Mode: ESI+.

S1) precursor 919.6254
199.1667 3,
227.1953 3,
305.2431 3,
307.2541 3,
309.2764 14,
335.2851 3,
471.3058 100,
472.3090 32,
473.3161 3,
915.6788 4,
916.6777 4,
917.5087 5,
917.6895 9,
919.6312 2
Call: The ion is C54H88NaO10+. Likely class: Steroids and steroid derivatives. Confidence 0.94. Observed at 10.1 min.
Peaks: 471.3058 C27H44NaO5+; 919.6312 C54H88NaO10+ (precursor)

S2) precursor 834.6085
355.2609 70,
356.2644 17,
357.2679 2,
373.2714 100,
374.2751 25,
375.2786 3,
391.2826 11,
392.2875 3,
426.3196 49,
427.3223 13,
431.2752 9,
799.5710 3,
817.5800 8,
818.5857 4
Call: The ion is C48H84NO10+. Likely class: Steroids and steroid derivatives. Confidence 0.97. Observed at 5.5 min.
Peaks: 355.2609 C24H35O2+; 373.2714 C24H37O3+; 391.2826 C24H39O4+; 426.3196 C24H44NO5+; 817.5800 C48H81O10+ (loss of NH3)

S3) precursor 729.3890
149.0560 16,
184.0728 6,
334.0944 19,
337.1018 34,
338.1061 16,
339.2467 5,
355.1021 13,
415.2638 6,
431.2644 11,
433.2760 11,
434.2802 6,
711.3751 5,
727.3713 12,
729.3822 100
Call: Formula only (level 4): C39H49FN8O5, [M+H]+. Observed at 6.3 min.
Peaks: 334.0944 C14H13FN5O4+; 433.2760 C27H34FN4+; 711.3751 C39H48FN8O4+ (loss of H2O); 729.3822 C39H50FN8O5+ (precursor)

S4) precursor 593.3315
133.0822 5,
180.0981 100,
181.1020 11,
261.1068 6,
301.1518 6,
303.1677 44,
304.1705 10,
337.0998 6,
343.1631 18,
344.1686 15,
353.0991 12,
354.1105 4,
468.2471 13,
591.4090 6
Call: Likely formula C33H44N4O6 ([M+H]+, ion C33H45N4O6+). Likely class: Tetrapyrroles and derivatives. Confidence 0.95. Observed at 5.6 min.
Peaks: 180.0981 C5H14N3O4+; 261.1068 C10H17N2O6+; 343.1631 C19H23N2O4+; 344.1686 C14H24N4O6+•; 468.2471 C26H34N3O5+ (loss of C7H11NO)
Chance of each structure for C33H44N4O6 [M+H]+: Urobilinogen, CCC1=C(C)C(Cc2[nH]c(Cc3[nH]c(CC4NC(=O)C(C)=C4CC)c(C)c3CCC(=O)O)c(CCC(=O)O)c2C)NC1=O: 47%; CCC1=C(C)C(Cc2[nH]c(Cc3[nH]c(CC4NC(=O)C(CC)=C4C)c(C)c3CCC(=O)O)c(CCC(=O)O)c2C)NC1=O: 14%; something else: 39%

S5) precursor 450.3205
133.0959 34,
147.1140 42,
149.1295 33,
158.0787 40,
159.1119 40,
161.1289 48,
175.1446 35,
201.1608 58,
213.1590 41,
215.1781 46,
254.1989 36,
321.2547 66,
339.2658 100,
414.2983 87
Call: C26H43NO5, seen as [M+H]+. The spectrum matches glycodeoxycholic acid, CC(CCC(=O)NCC(=O)O)C1CCC2C3CCC4CC(O)CCC4(C)C3CC(O)C12C (MSI level 2). Compound class: Steroids and steroid derivatives. Observed at 5.5 min.
Peaks: 215.1781 C16H23+; 339.2658 C24H35O+ (loss of C2H9NO4); 414.2983 C26H40NO3+ (loss of 2 H2O)

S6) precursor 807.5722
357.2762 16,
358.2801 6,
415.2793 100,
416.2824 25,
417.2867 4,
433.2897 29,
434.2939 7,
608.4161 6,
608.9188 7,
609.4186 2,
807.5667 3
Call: The ion is C48H80NaO8+. Likely class: Steroids and steroid derivatives. Confidence 1.00. Observed at 6.3 min.
Peaks: 415.2793 C24H40NaO4+; 807.5667 C48H80NaO8+ (precursor)

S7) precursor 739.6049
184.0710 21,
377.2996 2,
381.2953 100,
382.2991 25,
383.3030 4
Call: The ion is C42H84NaO8+. Confidence 0.96. Observed at 9.0 min.
Peaks: 381.2953 C21H42NaO4+

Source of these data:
Species: Homo sapiens
MS platform: maXis
Study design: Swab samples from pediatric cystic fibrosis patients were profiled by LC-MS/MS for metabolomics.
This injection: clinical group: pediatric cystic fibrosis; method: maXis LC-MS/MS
Title: Pediatric CF samples
Tags: Cystic fibrosis, pediatric
